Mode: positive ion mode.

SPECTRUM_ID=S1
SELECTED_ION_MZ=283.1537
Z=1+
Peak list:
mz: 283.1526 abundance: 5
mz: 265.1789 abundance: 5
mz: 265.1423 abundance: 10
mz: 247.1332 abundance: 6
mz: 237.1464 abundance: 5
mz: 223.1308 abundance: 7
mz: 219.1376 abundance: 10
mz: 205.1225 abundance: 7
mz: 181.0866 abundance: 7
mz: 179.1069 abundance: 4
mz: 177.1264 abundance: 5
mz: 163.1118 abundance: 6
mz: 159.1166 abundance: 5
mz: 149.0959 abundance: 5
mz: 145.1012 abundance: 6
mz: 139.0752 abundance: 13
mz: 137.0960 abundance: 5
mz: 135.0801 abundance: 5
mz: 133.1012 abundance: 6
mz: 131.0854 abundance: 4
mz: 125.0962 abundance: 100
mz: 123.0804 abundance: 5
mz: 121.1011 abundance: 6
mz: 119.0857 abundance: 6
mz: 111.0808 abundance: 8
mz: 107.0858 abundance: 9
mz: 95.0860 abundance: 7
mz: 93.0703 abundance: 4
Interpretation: The ion is C15H23O5+. Retention time: 6.6 min.

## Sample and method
Source given for the study: environmental samples
MS platform: Q Exactive
Extract: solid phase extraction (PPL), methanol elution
Method: C18 reverse phase, Q Exactive
Depth (m): 10
Material: seawater dissolved organic matter
Setting: reef
Project: DOM samples from Aruba 2019
Accession: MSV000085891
